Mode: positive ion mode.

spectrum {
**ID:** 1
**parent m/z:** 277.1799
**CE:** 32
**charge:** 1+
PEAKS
m/z: 57.070 y: 8 ann: C4H9+
m/z: 177.127 y: 1
m/z: 179.107 y: 13 ann: C11H15O2+
m/z: 219.138 y: 2
m/z: 235.169 y: 84 ann: C15H23O2+
m/z: 277.180 y: 100 ann: precursor
}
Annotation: The ion is C17H25O3+. RT = 827 s

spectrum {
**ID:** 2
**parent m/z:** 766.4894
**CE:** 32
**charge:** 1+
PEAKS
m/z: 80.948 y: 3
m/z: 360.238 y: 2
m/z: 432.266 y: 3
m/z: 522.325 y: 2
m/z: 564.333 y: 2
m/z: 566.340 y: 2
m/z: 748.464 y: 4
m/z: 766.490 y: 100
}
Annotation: Unknown. RT = 837 s

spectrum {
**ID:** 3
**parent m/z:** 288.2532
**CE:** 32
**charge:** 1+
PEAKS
m/z: 57.070 y: 22 ann: C4H9+
m/z: 70.065 y: 17 ann: C4H8N+
m/z: 71.086 y: 15 ann: C5H11+
m/z: 72.067 y: 5
m/z: 72.077 y: 5
m/z: 85.101 y: 10
m/z: 88.076 y: 60 ann: C4H10NO+
m/z: 102.092 y: 7
m/z: 106.086 y: 100 ann: C4H12NO2+
m/z: 196.957 y: 4
m/z: 241.990 y: 4
m/z: 270.279 y: 20
}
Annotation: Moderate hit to Lauryl diethanolamide, CCCCCCCCCCCC(=O)N(CCO)CCO; C16H33NO3 as [M+H]+. The formula is firmer than the structure. The spectrum does not place double bonds or branches. RT = 844 s

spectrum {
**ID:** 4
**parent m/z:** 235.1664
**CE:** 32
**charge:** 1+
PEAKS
m/z: 57.070 y: 12 ann: C4H9+
m/z: 67.054 y: 4 ann: C5H7+
m/z: 80.948 y: 2
m/z: 81.070 y: 7 ann: C6H9+
m/z: 84.960 y: 4
m/z: 93.070 y: 2 ann: C7H9+
m/z: 95.086 y: 11 ann: C7H11+
m/z: 104.948 y: 3
m/z: 106.964 y: 4
m/z: 109.101 y: 7 ann: C8H13+
m/z: 123.117 y: 5 ann: C9H15+
m/z: 140.896 y: 4
m/z: 147.116 y: 2 ann: C11H15+
m/z: 158.906 y: 3
m/z: 163.030 y: 2
m/z: 179.107 y: 20 ann: C11H15O2+
m/z: 188.916 y: 3
m/z: 189.046 y: 5
m/z: 206.929 y: 6
m/z: 207.055 y: 4
m/z: 217.194 y: 3
m/z: 235.170 y: 100 ann: precursor
}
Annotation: The ion is C15H23O2+. RT = 872 s.
Candidates for C15H22O2 [M+H]+, with the chance of each: 3,5-Ditert-butyl-4-hydroxybenzaldehyde, CC(C)(C)c1cc(C=O)cc(C(C)(C)C)c1O (0.07); 3,5-Di-tert-butylsalicylaldehyde, CC(C)(C)c1cc(C=O)c(O)c(C(C)(C)C)c1 (0.04); something else (0.89)

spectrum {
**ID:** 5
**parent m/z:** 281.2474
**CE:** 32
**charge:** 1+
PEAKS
m/z: 55.054 y: 37 ann: C4H7+
m/z: 57.070 y: 45 ann: C4H9+
m/z: 67.054 y: 40 ann: C5H7+
m/z: 69.070 y: 92 ann: C5H9+
m/z: 71.086 y: 40 ann: C5H11+
m/z: 81.070 y: 100 ann: C6H9+
m/z: 83.085 y: 91 ann: C6H11+
m/z: 95.086 y: 97 ann: C7H11+
m/z: 97.101 y: 88 ann: C7H13+
m/z: 107.086 y: 31 ann: C8H11+
m/z: 109.101 y: 84 ann: C8H13+
m/z: 111.117 y: 41 ann: C8H15+
m/z: 119.086 y: 32 ann: C9H11+
m/z: 121.102 y: 26 ann: C9H13+
m/z: 123.117 y: 36 ann: C9H15+
m/z: 133.101 y: 40 ann: C10H13+
m/z: 147.117 y: 39 ann: C11H15+
m/z: 151.113 y: 24
m/z: 155.142 y: 35 ann: C10H19O+
m/z: 161.133 y: 30
m/z: 245.227 y: 58 ann: C18H29+
m/z: 263.237 y: 53 ann: C18H31O+
}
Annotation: The ion is C18H33O2+. Class: Fatty Acyls. RT = 872 s

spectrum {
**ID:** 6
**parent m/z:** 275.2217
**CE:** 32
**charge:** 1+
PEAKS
m/z: 55.054 y: 6 ann: C4H7+
m/z: 57.034 y: 7 ann: C3H5O+
m/z: 57.070 y: 72 ann: C4H9+
m/z: 67.054 y: 13 ann: C5H7+
m/z: 71.086 y: 50 ann: C5H11+
m/z: 81.070 y: 20 ann: C6H9+
m/z: 83.085 y: 20 ann: C6H11+
m/z: 84.960 y: 18
m/z: 85.101 y: 41 ann: C6H13+
m/z: 95.086 y: 57 ann: C7H11+
m/z: 97.101 y: 8 ann: C7H13+
m/z: 109.101 y: 46 ann: C8H13+
m/z: 123.116 y: 10 ann: C9H15+
m/z: 165.164 y: 8 ann: C12H21+
m/z: 183.174 y: 69 ann: C12H23O+
m/z: 201.183 y: 11
m/z: 202.874 y: 9
m/z: 214.967 y: 6
m/z: 218.866 y: 5
m/z: 220.881 y: 11
m/z: 222.881 y: 7
m/z: 257.211 y: 100 ann: C15H29O3+
}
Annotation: [M+H]+ of MG 12:0, C15H30O4. RT = 879 s

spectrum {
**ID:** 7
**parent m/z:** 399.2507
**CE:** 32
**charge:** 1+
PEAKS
m/z: 55.055 y: 16 ann: C4H7+
m/z: 57.070 y: 40 ann: C4H9+
m/z: 59.050 y: 4 ann: C3H7O+
m/z: 80.948 y: 2
m/z: 83.086 y: 20 ann: C6H11+
m/z: 98.985 y: 9 ann: H4O4P+
m/z: 101.096 y: 37 ann: C6H13O+
m/z: 125.000 y: 4 ann: C2H6O4P+
m/z: 143.010 y: 12 ann: C2H8O5P+
m/z: 199.013 y: 1
m/z: 199.073 y: 100 ann: C6H16O5P+
m/z: 225.087 y: 2
m/z: 243.099 y: 3
m/z: 296.213 y: 1
m/z: 299.083 y: 1
m/z: 299.162 y: 46 ann: C12H28O6P+
m/z: 299.239 y: 1
m/z: 399.249 y: 10 ann: precursor
}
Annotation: [M+H]+ of C18H39O7P: Tri(butoxyethyl)phosphate, CCCCOCCOP(=O)(OCCOCCCC)OCCOCCCC. Class: Organic phosphoric acids and derivatives. RT = 883 s.
Candidates for C18H39O7P [M+H]+, with the chance of each: Tri(butoxyethyl)phosphate, CCCCOCCOP(=O)(OCCOCCCC)OCCOCCCC (0.97); something else (0.03)

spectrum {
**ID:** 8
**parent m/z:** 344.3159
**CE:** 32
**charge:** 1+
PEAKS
m/z: 56.050 y: 3 ann: C3H6N+
m/z: 57.070 y: 7 ann: C4H9+
m/z: 71.086 y: 6 ann: C5H11+
m/z: 74.060 y: 22 ann: C3H8NO+
m/z: 80.948 y: 1
m/z: 85.101 y: 3 ann: C6H13+
m/z: 86.073 y: 1
m/z: 86.083 y: 1
m/z: 88.076 y: 6 ann: C4H10NO+
m/z: 116.071 y: 3 ann: C5H10NO2+
m/z: 134.081 y: 30 ann: C5H12NO3+
m/z: 134.105 y: 1
m/z: 136.931 y: 1
m/z: 202.874 y: 1
m/z: 218.867 y: 1
m/z: 255.229 y: 3
m/z: 278.942 y: 1
m/z: 284.295 y: 6 ann: C18H38NO+
m/z: 296.953 y: 3
m/z: 314.962 y: 1
m/z: 344.316 y: 100 ann: precursor
}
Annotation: The ion is C20H42NO3+. RT = 892 s

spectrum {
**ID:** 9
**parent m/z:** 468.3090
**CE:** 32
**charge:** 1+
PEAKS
m/z: 60.081 y: 3
m/z: 80.948 y: 6
m/z: 86.096 y: 13 ann: C5H12N+
m/z: 104.107 y: 71 ann: C5H14NO+
m/z: 105.089 y: 3
m/z: 105.869 y: 3
m/z: 125.000 y: 9 ann: C2H6O4P+
m/z: 184.074 y: 100 ann: C5H15NO4P+
m/z: 350.376 y: 3
m/z: 450.299 y: 10 ann: C22H45NO6P+
m/z: 468.310 y: 32 ann: precursor
}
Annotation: [M+H]+ of LPC 14:0, C22H46NO7P (rule-based lipid annotation). The spectrum gives chain length, not branching or attachment site. RT = 895 s

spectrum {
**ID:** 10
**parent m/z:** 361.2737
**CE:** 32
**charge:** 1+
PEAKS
m/z: 55.055 y: 19
m/z: 57.034 y: 21
m/z: 67.054 y: 65
m/z: 69.070 y: 30
m/z: 79.054 y: 50 ann: C6H7+
m/z: 81.070 y: 63 ann: C6H9+
m/z: 91.054 y: 73 ann: C7H7+
m/z: 93.070 y: 67 ann: C7H9+
m/z: 95.086 y: 61 ann: C7H11+
m/z: 105.070 y: 54 ann: C8H9+
m/z: 107.086 y: 39 ann: C8H11+
m/z: 109.101 y: 20 ann: C8H13+
m/z: 117.070 y: 20 ann: C9H9+
m/z: 119.086 y: 66 ann: C9H11+
m/z: 121.101 y: 34 ann: C9H13+
m/z: 129.053 y: 41
m/z: 131.085 y: 26 ann: C10H11+
m/z: 133.101 y: 41 ann: C10H13+
m/z: 147.117 y: 18 ann: C11H15+
m/z: 157.102 y: 19 ann: C12H13+
m/z: 203.179 y: 40 ann: C15H23+
m/z: 361.277 y: 100 ann: precursor
}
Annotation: *OCC1CO1 with * = one 20:4 acyl chain, C23H36O3, [M+H]+ (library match). RT = 920 s

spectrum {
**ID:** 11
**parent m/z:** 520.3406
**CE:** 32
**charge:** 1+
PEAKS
m/z: 60.081 y: 4
m/z: 80.948 y: 1
m/z: 86.097 y: 17 ann: C5H12N+
m/z: 104.107 y: 71 ann: C5H14NO+
m/z: 125.000 y: 10 ann: C2H6O4P+
m/z: 184.074 y: 100 ann: C5H15NO4P+
m/z: 337.273 y: 2
m/z: 502.329 y: 7 ann: C26H49NO6P+
m/z: 520.341 y: 25 ann: precursor
}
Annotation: lysophosphatidylcholine; LPC 18:2; C26H50NO7P; [M+H]+. Double-bond position and branching are not determined. RT = 926 s

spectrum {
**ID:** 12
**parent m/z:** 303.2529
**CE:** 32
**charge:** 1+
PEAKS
m/z: 55.055 y: 4 ann: C4H7+
m/z: 57.034 y: 5 ann: C3H5O+
m/z: 57.070 y: 64 ann: C4H9+
m/z: 67.054 y: 13 ann: C5H7+
m/z: 69.070 y: 18 ann: C5H9+
m/z: 71.086 y: 63 ann: C5H11+
m/z: 75.044 y: 3 ann: C3H7O2+
m/z: 81.070 y: 25 ann: C6H9+
m/z: 83.086 y: 12 ann: C6H11+
m/z: 85.101 y: 44 ann: C6H13+
m/z: 95.086 y: 56 ann: C7H11+
m/z: 97.101 y: 16 ann: C7H13+
m/z: 103.076 y: 4 ann: C5H11O2+
m/z: 109.101 y: 36 ann: C8H13+
m/z: 111.117 y: 14 ann: C8H15+
m/z: 123.117 y: 19 ann: C9H15+
m/z: 137.132 y: 13 ann: C10H17+
m/z: 193.195 y: 5 ann: C14H25+
m/z: 211.206 y: 55 ann: C14H27O+
m/z: 229.217 y: 16 ann: C14H29O2+
m/z: 285.168 y: 3
m/z: 285.242 y: 100 ann: C17H33O3+
}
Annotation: MG 14:0, C17H34O4, [M+H]+ (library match). RT = 931 s

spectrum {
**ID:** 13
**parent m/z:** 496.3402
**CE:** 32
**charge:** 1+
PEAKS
m/z: 60.081 y: 4 ann: C3H10N+
m/z: 86.096 y: 17 ann: C5H12N+
m/z: 104.107 y: 74 ann: C5H14NO+
m/z: 125.000 y: 9 ann: C2H6O4P+
m/z: 184.073 y: 100 ann: C5H15NO4P+
m/z: 258.110 y: 1
m/z: 313.274 y: 2
m/z: 478.329 y: 6 ann: C24H49NO6P+
m/z: 496.340 y: 23 ann: precursor
}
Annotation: Lipid: LPC 16:0 (C24H50NO7P, [M+H]+). Branching and the place of the chain on the backbone are not determined. RT = 939 s

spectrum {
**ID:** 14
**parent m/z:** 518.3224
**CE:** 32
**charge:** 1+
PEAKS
m/z: 51.024 y: 2
m/z: 57.070 y: 2
m/z: 60.081 y: 2
m/z: 71.073 y: 1
m/z: 71.085 y: 1
m/z: 85.101 y: 1 ann: C6H13+
m/z: 86.096 y: 15 ann: C5H12N+
m/z: 104.107 y: 100 ann: C5H14NO+
m/z: 146.982 y: 19 ann: C2H5NaO4P+
m/z: 313.274 y: 10 ann: C19H37O3+
m/z: 415.224 y: 1
m/z: 459.248 y: 71 ann: C21H41NaO7P+
m/z: 518.322 y: 27 ann: precursor
}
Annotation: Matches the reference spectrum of LPC 16:0: C24H50NO7P, ion [M+Na]+. The spectrum gives chain length, not branching or attachment site. RT = 939 s

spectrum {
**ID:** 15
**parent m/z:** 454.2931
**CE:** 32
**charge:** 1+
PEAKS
m/z: 57.034 y: 1
m/z: 57.070 y: 6 ann: C4H9+
m/z: 62.060 y: 13 ann: C2H8NO+
m/z: 71.086 y: 5 ann: C5H11+
m/z: 81.070 y: 2
m/z: 83.086 y: 2
m/z: 85.101 y: 4
m/z: 95.086 y: 4
m/z: 98.984 y: 1
m/z: 109.101 y: 2
m/z: 123.117 y: 1
m/z: 142.027 y: 1
m/z: 155.010 y: 6 ann: C3H8O5P+
m/z: 198.053 y: 1
m/z: 216.063 y: 3
m/z: 239.235 y: 2
m/z: 282.279 y: 10 ann: C18H36NO+
m/z: 313.274 y: 100 ann: C19H37O3+
m/z: 314.276 y: 1
m/z: 393.241 y: 5 ann: C19H38O6P+
m/z: 436.283 y: 3
m/z: 454.299 y: 2
}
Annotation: LPE 16:0, C21H44NO7P, [M+H]+; lysophosphatidylethanolamine by its class-specific fragments. The spectrum gives chain length, not branching or attachment site. RT = 941 s

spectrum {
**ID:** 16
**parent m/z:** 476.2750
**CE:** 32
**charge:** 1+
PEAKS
m/z: 57.070 y: 2
m/z: 71.085 y: 2
m/z: 85.100 y: 1
m/z: 95.084 y: 1
m/z: 107.049 y: 4
m/z: 109.101 y: 1
m/z: 120.966 y: 9
m/z: 145.998 y: 3 ann: C2H6NNaO3P+
m/z: 149.060 y: 2
m/z: 164.008 y: 2 ann: C2H8NNaO4P+
m/z: 176.991 y: 2
m/z: 195.003 y: 7 ann: C3H9NaO6P+
m/z: 313.274 y: 23 ann: C19H37O3+
m/z: 353.264 y: 2
m/z: 415.223 y: 23 ann: C19H37NaO6P+
m/z: 433.233 y: 100 ann: C19H39NaO7P+
m/z: 434.234 y: 1
m/z: 476.275 y: 29 ann: precursor
}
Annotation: Lipid LPE 16:0 (C21H44NO7P, [M+Na]+), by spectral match. Compound class: lysophosphatidylethanolamine. RT = 942 s

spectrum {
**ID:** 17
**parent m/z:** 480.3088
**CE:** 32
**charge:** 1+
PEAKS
m/z: 55.055 y: 2
m/z: 57.034 y: 3
m/z: 57.070 y: 2
m/z: 67.054 y: 3
m/z: 69.070 y: 7 ann: C5H9+
m/z: 71.086 y: 2
m/z: 81.070 y: 5 ann: C6H9+
m/z: 83.086 y: 6 ann: C6H11+
m/z: 85.101 y: 1
m/z: 93.070 y: 2
m/z: 95.086 y: 6 ann: C7H11+
m/z: 97.101 y: 5 ann: C7H13+
m/z: 107.086 y: 3
m/z: 109.101 y: 4
m/z: 111.117 y: 2
m/z: 121.101 y: 5 ann: C9H13+
m/z: 135.117 y: 4 ann: C10H15+
m/z: 149.134 y: 2
m/z: 247.244 y: 1
m/z: 265.253 y: 2
m/z: 308.295 y: 2
m/z: 339.289 y: 100 ann: C21H39O3+
}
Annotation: Level 3: LPE 18:1 | C23H46NO7P | [M+H]+. The chain is known only by its carbons and double bonds. RT = 942 s

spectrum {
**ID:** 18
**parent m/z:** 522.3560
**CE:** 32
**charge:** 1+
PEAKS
m/z: 60.081 y: 4 ann: C3H10N+
m/z: 86.097 y: 16 ann: C5H12N+
m/z: 104.107 y: 70 ann: C5H14NO+
m/z: 125.000 y: 9 ann: C2H6O4P+
m/z: 184.074 y: 100 ann: C5H15NO4P+
m/z: 258.110 y: 1
m/z: 339.290 y: 2
m/z: 504.346 y: 7 ann: C26H51NO6P+
m/z: 522.356 y: 24 ann: precursor
}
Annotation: LPC 18:1, C26H52NO7P, [M+H]+; lysophosphatidylcholine by its class-specific fragments. Double-bond position and branching are not determined. RT = 950 s

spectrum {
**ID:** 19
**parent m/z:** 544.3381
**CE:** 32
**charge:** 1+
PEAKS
m/z: 53.914 y: 2
m/z: 53.921 y: 2
m/z: 60.081 y: 1
m/z: 69.070 y: 1
m/z: 83.086 y: 1 ann: C6H11+
m/z: 86.097 y: 13 ann: C5H12N+
m/z: 95.085 y: 1 ann: C7H11+
m/z: 104.107 y: 100 ann: C5H14NO+
m/z: 146.982 y: 20 ann: C2H5NaO4P+
m/z: 339.291 y: 7 ann: C21H39O3+
m/z: 441.234 y: 2
m/z: 485.264 y: 70 ann: C23H43NaO7P+
m/z: 544.338 y: 26 ann: precursor
}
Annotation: LPC 18:1, C26H52NO7P, [M+Na]+ (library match). Double-bond position and branching are not determined. Class: lysophosphatidylcholine. RT = 950 s

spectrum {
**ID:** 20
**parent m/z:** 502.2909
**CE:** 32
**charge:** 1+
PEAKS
m/z: 51.025 y: 4
m/z: 55.055 y: 1
m/z: 69.070 y: 2
m/z: 81.070 y: 2
m/z: 83.085 y: 2
m/z: 95.086 y: 2
m/z: 97.103 y: 1
m/z: 109.103 y: 1
m/z: 120.966 y: 11
m/z: 121.103 y: 1
m/z: 135.119 y: 1
m/z: 145.998 y: 4 ann: C2H6NNaO3P+
m/z: 164.009 y: 3 ann: C2H8NNaO4P+
m/z: 176.992 y: 3 ann: C3H7NaO5P+
m/z: 195.003 y: 8 ann: C3H9NaO6P+
m/z: 339.289 y: 20 ann: C21H39O3+
m/z: 361.273 y: 1
m/z: 379.282 y: 4 ann: C21H40NaO4+
m/z: 441.238 y: 23 ann: C21H39NaO6P+
m/z: 459.248 y: 100 ann: C21H41NaO7P+
m/z: 460.248 y: 2
m/z: 502.290 y: 32 ann: precursor
}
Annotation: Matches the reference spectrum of LPE 18:1: C23H46NO7P, ion [M+Na]+. Belongs to lysophosphatidylethanolamine. RT = 952 s

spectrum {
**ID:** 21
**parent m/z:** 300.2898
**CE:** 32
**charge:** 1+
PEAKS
m/z: 56.966 y: 5
m/z: 57.070 y: 12 ann: C4H9+
m/z: 62.060 y: 84 ann: C2H8NO+
m/z: 71.086 y: 10 ann: C5H11+
m/z: 72.045 y: 6 ann: C3H6NO+
m/z: 90.055 y: 7 ann: C3H8NO2+
m/z: 141.091 y: 34 ann: C8H13O2+
m/z: 198.884 y: 6
m/z: 199.889 y: 8
m/z: 200.895 y: 13
m/z: 211.133 y: 24
m/z: 213.904 y: 8
m/z: 214.911 y: 7
m/z: 216.890 y: 12
m/z: 268.167 y: 27
m/z: 272.294 y: 23 ann: C17H38NO+
m/z: 282.281 y: 13
m/z: 283.263 y: 15 ann: C18H35O2+
m/z: 285.175 y: 7
m/z: 286.178 y: 100
m/z: 286.251 y: 5
m/z: 300.292 y: 84 ann: precursor
}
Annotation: [M+H]+ of NAE 16:0, C18H37NO2 (rule-based lipid annotation). RT = 957 s

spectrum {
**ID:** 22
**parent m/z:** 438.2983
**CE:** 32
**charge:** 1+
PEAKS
m/z: 55.055 y: 2
m/z: 56.050 y: 1
m/z: 57.070 y: 1
m/z: 58.065 y: 2
m/z: 69.070 y: 2
m/z: 70.065 y: 1
m/z: 83.085 y: 2 ann: C6H11+
m/z: 84.081 y: 9 ann: C5H10N+
m/z: 95.086 y: 1 ann: C7H11+
m/z: 97.102 y: 1 ann: C7H13+
m/z: 98.096 y: 1 ann: C6H12N+
m/z: 98.984 y: 1 ann: H4O4P+
m/z: 142.028 y: 1
m/z: 155.011 y: 4 ann: C3H8O5P+
m/z: 266.284 y: 100 ann: C18H36N+
m/z: 284.295 y: 45 ann: C18H38NO+
m/z: 364.262 y: 7 ann: C18H39NO4P+
m/z: 420.287 y: 25 ann: C21H43NO5P+
m/z: 438.298 y: 38 ann: precursor
}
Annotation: Lipid LPE O-16:1 (C21H44NO6P, [M+H]+), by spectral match. The chain is known only by its carbons and double bonds. Compound class: ether lysophosphatidylethanolamine. RT = 958 s

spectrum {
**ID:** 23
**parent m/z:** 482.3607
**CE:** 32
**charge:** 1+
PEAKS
m/z: 57.070 y: 1 ann: C4H9+
m/z: 60.081 y: 3 ann: C3H10N+
m/z: 80.948 y: 1
m/z: 86.096 y: 12 ann: C5H12N+
m/z: 104.107 y: 100 ann: C5H14NO+
m/z: 125.000 y: 9 ann: C2H6O4P+
m/z: 184.073 y: 19 ann: C5H15NO4P+
m/z: 303.806 y: 1
m/z: 419.855 y: 1
m/z: 453.903 y: 1
m/z: 467.918 y: 1
m/z: 482.368 y: 31
}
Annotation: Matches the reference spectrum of LPC O-16:0: C24H52NO6P, ion [M+H]+. Class: ether lysophosphatidylcholine. RT = 961 s

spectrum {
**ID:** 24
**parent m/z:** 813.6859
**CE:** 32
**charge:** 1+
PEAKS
m/z: 60.081 y: 2
m/z: 86.096 y: 9 ann: C5H12N+
m/z: 104.107 y: 1
m/z: 125.000 y: 7 ann: C2H6O4P+
m/z: 184.073 y: 100 ann: C5H15NO4P+
}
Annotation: sphingomyelin; SM 42:2;O2; C47H93N2O6P; [M+H]+. RT = 970 s

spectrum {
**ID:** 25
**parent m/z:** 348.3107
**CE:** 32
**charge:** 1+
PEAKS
m/z: 57.070 y: 23
m/z: 67.054 y: 5
m/z: 69.070 y: 4
m/z: 71.086 y: 23 ann: C5H11+
m/z: 75.044 y: 2 ann: C3H7O2+
m/z: 81.070 y: 12 ann: C6H9+
m/z: 83.085 y: 10 ann: C6H11+
m/z: 85.101 y: 16 ann: C6H13+
m/z: 95.086 y: 22 ann: C7H11+
m/z: 97.101 y: 6 ann: C7H13+
m/z: 99.117 y: 3
m/z: 109.101 y: 12 ann: C8H13+
m/z: 111.117 y: 3
m/z: 123.117 y: 8 ann: C9H15+
m/z: 125.133 y: 4
m/z: 137.132 y: 5 ann: C10H17+
m/z: 221.226 y: 3 ann: C16H29+
m/z: 239.237 y: 42 ann: C16H31O+
m/z: 257.250 y: 8
m/z: 302.754 y: 2
m/z: 313.274 y: 100 ann: C19H37O3+
m/z: 331.286 y: 3
}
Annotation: MG 16:0, C19H38O4, [M+NH4]+ (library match). Class: monoacylglycerol. RT = 971 s

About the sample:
Sample origin: Homo sapiens
Acquired on: Thermo Q Exactive HF-X Orbitrap
Clinical group: low semen quality
Material: seminal plasma
Birth outcome: Not-live birth
This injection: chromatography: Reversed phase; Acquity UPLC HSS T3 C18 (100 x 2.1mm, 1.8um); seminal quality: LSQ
Dataset: Sperm Environmental Epigenetics and Development Study (SEEDS)
Repository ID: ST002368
